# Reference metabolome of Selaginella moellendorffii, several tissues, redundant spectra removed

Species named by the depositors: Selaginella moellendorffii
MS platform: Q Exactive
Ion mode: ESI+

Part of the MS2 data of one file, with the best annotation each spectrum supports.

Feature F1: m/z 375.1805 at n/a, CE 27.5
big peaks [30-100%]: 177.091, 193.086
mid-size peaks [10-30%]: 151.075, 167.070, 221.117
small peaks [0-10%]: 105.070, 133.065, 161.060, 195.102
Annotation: C21H27O6+; most likely C21H26O6 as [M+H]+. No structure assigned. Estimated probability 0.80.
Structure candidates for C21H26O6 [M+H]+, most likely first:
- Hexahydrocurcumin, COc1cc(CCC(=O)CC(O)CCc2ccc(O)c(OC)c2)ccc1O: 0.05
- CC=Cc1cc(OC)c(O)c(C(CO)Cc2cc(OC)c(O)c(OC)c2)c1: 0.04
- COc1cc(C2Oc3c(OC)cc(CCCO)cc3C2C)cc(OC)c1O (in silico): 0.04
- not listed: 0.87
Peak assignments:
- 105.070 C8H9+
- 133.065 C9H9O+
- 151.075 C9H11O2+
- 161.060 C10H9O2+
- 167.070 C9H11O3+
- 177.091 C11H13O2+ loss of C10H14O4
- 193.086 C11H13O3+ loss of C10H14O3
- 195.102 C11H15O3+ loss of C10H12O3
- 221.117 C13H17O3+ loss of C8H10O3

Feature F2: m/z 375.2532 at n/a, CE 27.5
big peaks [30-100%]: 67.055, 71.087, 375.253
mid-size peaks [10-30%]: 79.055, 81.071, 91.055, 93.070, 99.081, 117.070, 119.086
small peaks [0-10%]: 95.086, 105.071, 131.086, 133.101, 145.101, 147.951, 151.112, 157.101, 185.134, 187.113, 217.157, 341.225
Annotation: Composition C23H35O4+; not identified further. Estimated probability 0.99.
Peak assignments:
- 67.055 C5H7+
- 71.087 C5H11+
- 79.055 C6H7+
- 81.071 C6H9+
- 91.055 C7H7+
- 93.070 C7H9+
- 95.086 C7H11+
- 99.081 C6H11O+
- 105.071 C8H9+
- 117.070 C9H9+
- 119.086 C9H11+
- 131.086 C10H11+
- 133.101 C10H13+
- 145.101 C11H13+
- 151.112 C10H15O+
- 157.101 C12H13+
- 185.134 C14H17+ loss of C9H18O4
- 187.113 C13H15O+ loss of C10H20O3
- 375.253 precursor

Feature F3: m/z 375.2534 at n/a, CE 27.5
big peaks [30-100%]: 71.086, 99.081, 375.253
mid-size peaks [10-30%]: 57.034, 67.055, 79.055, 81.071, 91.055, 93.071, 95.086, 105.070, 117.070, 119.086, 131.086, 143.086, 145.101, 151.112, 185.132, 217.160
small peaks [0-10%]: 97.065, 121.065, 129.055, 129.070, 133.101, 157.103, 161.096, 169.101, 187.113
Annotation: Composition C23H35O4+; not identified further. Estimated probability 0.99.
Peak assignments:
- 57.034 C3H5O+
- 67.055 C5H7+
- 71.086 C5H11+
- 79.055 C6H7+
- 81.071 C6H9+
- 91.055 C7H7+
- 93.071 C7H9+
- 95.086 C7H11+
- 97.065 C6H9O+
- 99.081 C6H11O+
- 105.070 C8H9+
- 117.070 C9H9+
- 119.086 C9H11+
- 121.065 C8H9O+
- 129.055 C6H9O3+
- 129.070 C10H9+
- 131.086 C10H11+
- 133.101 C10H13+
- 143.086 C11H11+
- 145.101 C11H13+
- 151.112 C10H15O+
- 161.096 C11H13O+
- 169.101 C13H13+
- 185.132 C14H17+ loss of C9H18O4
- 187.113 C13H15O+ loss of C10H20O3
- 217.160 C15H21O+ loss of C8H14O3
- 375.253 precursor

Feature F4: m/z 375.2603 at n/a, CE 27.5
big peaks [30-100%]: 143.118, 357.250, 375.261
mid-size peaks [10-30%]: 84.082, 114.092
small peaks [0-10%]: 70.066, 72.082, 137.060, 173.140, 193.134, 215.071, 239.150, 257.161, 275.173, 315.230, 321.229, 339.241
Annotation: C17H35N4O5+; most likely C17H34N4O5 as [M+H]+. No structure assigned. Estimated probability 0.83.
Peak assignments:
- 70.066 C4H8N+
- 72.082 C4H10N+
- 84.082 C5H10N+
- 114.092 C6H12NO+
- 137.060 C8H9O2+
- 143.118 C7H15N2O+
- 173.140 C7H17N4O+
- 193.134 C11H17N2O+ loss of C6H18N2O4
- 257.161 C11H21N4O3+ loss of C6H14O2
- 275.173 C11H23N4O4+ loss of C6H12O
- 315.230 C16H31N2O4+ loss of CH4N2O
- 321.229 C17H29N4O2+ loss of 3 H2O
- 339.241 C17H31N4O3+ loss of 2 H2O
- 357.250 C17H33N4O4+ loss of H2O
- 375.261 precursor

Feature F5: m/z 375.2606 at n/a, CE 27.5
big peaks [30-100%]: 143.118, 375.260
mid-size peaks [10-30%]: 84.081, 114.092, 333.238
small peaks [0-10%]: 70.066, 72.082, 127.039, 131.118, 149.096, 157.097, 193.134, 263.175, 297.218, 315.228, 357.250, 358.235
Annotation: C17H35N4O5+; most likely C17H34N4O5 as [M+H]+. No structure assigned. Estimated probability 0.87.
Peak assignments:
- 70.066 C4H8N+
- 72.082 C4H10N+
- 84.081 C5H10N+
- 114.092 C6H12NO+
- 127.039 C6H7O3+
- 131.118 C6H15N2O+
- 143.118 C7H15N2O+
- 157.097 C7H13N2O2+
- 193.134 C11H17N2O+ loss of C6H18N2O4
- 297.218 C16H29N2O3+ loss of CH6N2O2
- 315.228 C16H31N2O4+ loss of CH4N2O
- 333.238 C16H33N2O5+ loss of CH2N2
- 357.250 C17H33N4O4+ loss of H2O
- 358.235 C17H32N3O5+ loss of NH3
- 375.260 precursor

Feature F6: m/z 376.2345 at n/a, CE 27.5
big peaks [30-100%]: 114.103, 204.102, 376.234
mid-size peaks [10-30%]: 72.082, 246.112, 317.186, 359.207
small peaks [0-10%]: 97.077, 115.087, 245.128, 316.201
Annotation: Tentative composition C19H30N5O3+. Estimated probability 0.63.
Peak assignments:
- 72.082 C4H10N+
- 97.077 C5H9N2+
- 114.103 C5H12N3+
- 115.087 C5H11N2O+
- 204.102 C12H14NO2+ loss of C7H16N4O
- 246.112 C14H16NO3+ loss of C5H14N4
- 316.201 C18H26N3O2+ loss of CH4N2O
- 317.186 C18H25N2O3+ loss of CH5N3
- 359.207 C19H27N4O3+ loss of NH3
- 376.234 precursor

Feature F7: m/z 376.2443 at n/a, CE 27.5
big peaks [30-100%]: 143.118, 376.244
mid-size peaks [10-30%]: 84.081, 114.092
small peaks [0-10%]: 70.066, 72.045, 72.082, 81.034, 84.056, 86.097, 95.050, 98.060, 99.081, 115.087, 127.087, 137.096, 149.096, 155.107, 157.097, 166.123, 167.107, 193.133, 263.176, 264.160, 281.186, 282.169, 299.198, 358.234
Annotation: Tentative composition C17H34N3O6+. Estimated probability 0.64.
Peak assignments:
- 70.066 C4H8N+
- 72.045 C3H6NO+
- 72.082 C4H10N+
- 81.034 C5H5O+
- 84.056 C3H6N3+
- 84.081 C5H10N+
- 86.097 C5H12N+
- 98.060 C5H8NO+
- 114.092 C6H12NO+
- 115.087 C5H11N2O+
- 127.087 C6H11N2O+
- 137.096 C9H13O+
- 143.118 C7H15N2O+
- 149.096 C10H13O+
- 155.107 C9H15O2+
- 157.097 C7H13N2O2+
- 166.123 C10H16NO+
- 167.107 C10H15O2+
- 193.133 C11H17N2O+ loss of C6H17NO5
- 263.176 C15H23N2O2+ loss of C2H11NO4
- 264.160 C15H22NO3+ loss of C2H12N2O3
- 281.186 C15H25N2O3+ loss of C2H9NO3
- 299.198 C15H27N2O4+ loss of C2H7NO2
- 358.234 C17H32N3O5+ loss of H2O
- 376.244 precursor

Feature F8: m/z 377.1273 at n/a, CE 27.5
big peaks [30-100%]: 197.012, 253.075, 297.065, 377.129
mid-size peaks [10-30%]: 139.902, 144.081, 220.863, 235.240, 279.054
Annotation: No annotation.
